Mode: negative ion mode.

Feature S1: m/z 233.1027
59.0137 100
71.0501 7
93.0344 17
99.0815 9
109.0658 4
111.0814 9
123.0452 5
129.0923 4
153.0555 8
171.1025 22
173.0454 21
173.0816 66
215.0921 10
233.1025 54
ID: The ion is C10H17O6-. Estimated probability 1.00. Collision energy 27.5.
Peaks: m/z 59.0137 C2H3O2- loss of C8H14O4 | m/z 71.0501 C4H7O- loss of C6H10O5 | m/z 93.0344 C6H5O- loss of C4H12O5 | m/z 99.0815 C6H11O- loss of C4H6O5 | m/z 111.0814 C7H11O- loss of C3H6O5 | m/z 123.0452 C7H7O2- loss of C3H10O4 | m/z 153.0555 C8H9O3- loss of C2H8O3 | m/z 171.1025 C9H15O3- loss of CH2O3 | m/z 173.0454 C7H9O5- loss of C3H8O | m/z 173.0816 C8H13O4- loss of C2H4O2 | m/z 215.0921 C10H15O5- loss of H2O | m/z 233.1025 C10H17O6- precursor

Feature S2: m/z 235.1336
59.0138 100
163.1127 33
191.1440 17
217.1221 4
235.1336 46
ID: C14H19O3-; most likely C14H20O3 as [M-H]-. No structure assigned. Estimated probability 0.99. Collision energy 27.5.
Peaks: m/z 59.0138 C2H3O2- loss of C12H16O | m/z 163.1127 C11H15O- loss of C3H4O2 | m/z 191.1440 C13H19O- loss of CO2 | m/z 235.1336 C14H19O3- precursor

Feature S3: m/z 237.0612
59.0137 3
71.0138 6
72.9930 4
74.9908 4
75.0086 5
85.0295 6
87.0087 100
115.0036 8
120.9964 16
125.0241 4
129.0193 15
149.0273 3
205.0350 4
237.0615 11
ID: C8H13O8-; most likely C8H14O8 as [M-H]-. No structure assigned. Estimated probability 0.91. Collision energy 27.5.
Peaks: m/z 71.0138 C3H3O2- loss of C5H10O6 | m/z 75.0086 C2H3O3- loss of C6H10O5 | m/z 85.0295 C4H5O2- loss of C4H8O6 | m/z 87.0087 C3H3O3- loss of C5H10O5 | m/z 115.0036 C4H3O4- loss of C4H10O4 | m/z 125.0241 C6H5O3- loss of C2H8O5 | m/z 129.0193 C5H5O4- loss of C3H8O4 | m/z 205.0350 C7H9O7- loss of CH4O | m/z 237.0615 C8H13O8- precursor
Possible structures for C8H14O8 [M-H]- (probability): O=C(O)C(=O)CC(O)C(O)C(O)C(O)CO (0.52) | 3-Deoxy-manno-oct-2-ulosonic acid, O=C(O)C1(O)CC(O)C(O)C(C(O)CO)O1 (0.26) | other (0.22)

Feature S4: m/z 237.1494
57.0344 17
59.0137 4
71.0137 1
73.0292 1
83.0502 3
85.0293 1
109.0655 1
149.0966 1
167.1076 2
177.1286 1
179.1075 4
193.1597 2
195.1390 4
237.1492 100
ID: The ion is C14H21O3-. Estimated probability 1.00. Collision energy 27.5.
Peaks: m/z 57.0344 C3H5O- loss of C11H16O2 | m/z 59.0137 C2H3O2- loss of C12H18O | m/z 71.0137 C3H3O2- loss of C11H18O | m/z 73.0292 C3H5O2- loss of C11H16O | m/z 83.0502 C5H7O- loss of C9H14O2 | m/z 85.0293 C4H5O2- loss of C10H16O | m/z 109.0655 C7H9O- loss of C7H12O2 | m/z 149.0966 C10H13O- loss of C4H8O2 | m/z 167.1076 C10H15O2- loss of C4H6O | m/z 177.1286 C12H17O- loss of C2H4O2 | m/z 179.1075 C11H15O2- loss of C3H6O | m/z 193.1597 C13H21O- loss of CO2 | m/z 195.1390 C12H19O2- loss of C2H2O | m/z 237.1492 C14H21O3- precursor

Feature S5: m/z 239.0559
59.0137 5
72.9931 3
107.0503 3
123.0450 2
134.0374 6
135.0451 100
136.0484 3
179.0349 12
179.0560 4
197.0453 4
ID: The ion is C11H11O6-. Estimated probability 0.99. Collision energy 27.5.
Peaks: m/z 59.0137 C2H3O2- loss of C9H8O4 | m/z 135.0451 C8H7O2- loss of C3H4O4 | m/z 179.0349 C9H7O4- loss of C2H4O2 | m/z 197.0453 C9H9O5- loss of C2H2O

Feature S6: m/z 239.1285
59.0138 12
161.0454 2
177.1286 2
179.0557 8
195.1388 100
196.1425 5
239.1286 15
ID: C13H19O4-; most likely C13H20O4 as [M-H]-. No structure assigned. Estimated probability 0.98. Collision energy 27.5.
Peaks: m/z 59.0138 C2H3O2- loss of C11H16O2 | m/z 195.1388 C12H19O2- loss of CO2 | m/z 239.1286 C13H19O4- precursor

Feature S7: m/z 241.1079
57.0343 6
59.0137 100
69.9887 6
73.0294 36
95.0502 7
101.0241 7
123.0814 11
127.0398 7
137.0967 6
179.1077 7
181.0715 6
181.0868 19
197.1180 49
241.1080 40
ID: The ion is C12H17O5-. Estimated probability 1.00. Collision energy 27.5.
Peaks: m/z 57.0343 C3H5O- loss of C9H12O4 | m/z 59.0137 C2H3O2- loss of C10H14O3 | m/z 73.0294 C3H5O2- loss of C9H12O3 | m/z 95.0502 C6H7O- loss of C6H10O4 | m/z 101.0241 C4H5O3- loss of C8H12O2 | m/z 123.0814 C8H11O- loss of C4H6O4 | m/z 127.0398 C6H7O3- loss of C6H10O2 | m/z 137.0967 C9H13O- loss of C3H4O4 | m/z 179.1077 C11H15O2- loss of CH2O3 | m/z 181.0868 C10H13O3- loss of C2H4O2 | m/z 197.1180 C11H17O3- loss of CO2 | m/z 241.1080 C12H17O5- precursor

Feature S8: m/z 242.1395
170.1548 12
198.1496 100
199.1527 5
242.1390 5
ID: C12H20NO4-; most likely C12H21NO4 as [M-H]-. No structure assigned. Class: Carboxylic acids and derivatives. Estimated probability 0.99. Collision energy 27.5.
Peaks: m/z 170.1548 C10H20NO- loss of C2O3 | m/z 198.1496 C11H20NO2- loss of CO2 | m/z 242.1390 C12H20NO4- precursor

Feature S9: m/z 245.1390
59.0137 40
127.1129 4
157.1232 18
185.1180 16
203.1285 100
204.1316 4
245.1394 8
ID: The ion is C12H21O5-. Estimated probability 1.00. Collision energy 27.5.
Peaks: m/z 59.0137 C2H3O2- loss of C10H18O3 | m/z 127.1129 C8H15O- loss of C4H6O4 | m/z 157.1232 C9H17O2- loss of C3H4O3 | m/z 185.1180 C10H17O3- loss of C2H4O2 | m/z 203.1285 C10H19O4- loss of C2H2O | m/z 245.1394 C12H21O5- precursor

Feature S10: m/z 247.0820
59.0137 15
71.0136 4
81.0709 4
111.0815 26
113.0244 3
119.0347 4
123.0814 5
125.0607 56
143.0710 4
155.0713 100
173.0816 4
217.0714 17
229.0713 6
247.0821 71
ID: C10H15O7-; most likely C10H16O7 as [M-H]-. No structure assigned. Estimated probability 1.00. Collision energy 27.5.
Peaks: m/z 59.0137 C2H3O2- loss of C8H12O5 | m/z 111.0815 C7H11O- loss of C3H4O6 | m/z 119.0347 C4H7O4- loss of C6H8O3 | m/z 123.0814 C8H11O- loss of C2H4O6 | m/z 125.0607 C7H9O2- loss of C3H6O5 | m/z 143.0710 C7H11O3- loss of C3H4O4 | m/z 155.0713 C8H11O3- loss of C2H4O4 | m/z 173.0816 C8H13O4- loss of C2H2O3 | m/z 217.0714 C9H13O6- loss of CH2O | m/z 247.0821 C10H15O7- precursor

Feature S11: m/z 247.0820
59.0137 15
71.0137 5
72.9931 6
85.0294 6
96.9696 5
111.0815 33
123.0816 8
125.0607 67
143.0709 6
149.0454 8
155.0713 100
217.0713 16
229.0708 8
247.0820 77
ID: C10H15O7-; most likely C10H16O7 as [M-H]-. No structure assigned. Estimated probability 1.00. Collision energy 27.5.
Peaks: m/z 59.0137 C2H3O2- loss of C8H12O5 | m/z 71.0137 C3H3O2- loss of C7H12O5 | m/z 72.9931 C2HO3- loss of C8H14O4 | m/z 85.0294 C4H5O2- loss of C6H10O5 | m/z 111.0815 C7H11O- loss of C3H4O6 | m/z 123.0816 C8H11O- loss of C2H4O6 | m/z 125.0607 C7H9O2- loss of C3H6O5 | m/z 143.0709 C7H11O3- loss of C3H4O4 | m/z 149.0454 C5H9O5- loss of C5H6O2 | m/z 155.0713 C8H11O3- loss of C2H4O4 | m/z 247.0820 C10H15O7- precursor

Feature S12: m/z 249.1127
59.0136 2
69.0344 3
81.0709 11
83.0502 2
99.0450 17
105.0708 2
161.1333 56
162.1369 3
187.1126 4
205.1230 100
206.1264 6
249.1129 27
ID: The ion is C14H17O4-. Estimated probability 0.96. Collision energy 27.5.
Peaks: m/z 81.0709 C6H9- loss of C8H8O4 | m/z 99.0450 C5H7O2- loss of C9H10O2 | m/z 161.1333 C12H17- loss of C2O4 | m/z 205.1230 C13H17O2- loss of CO2 | m/z 249.1129 C14H17O4- precursor

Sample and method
Organism listed for the study: Osmanthus fragrans
Mass spectrometer: Q Exactive
Title: Reference metabolome of Osmanthus fragrans, several tissues, redundant spectra removed
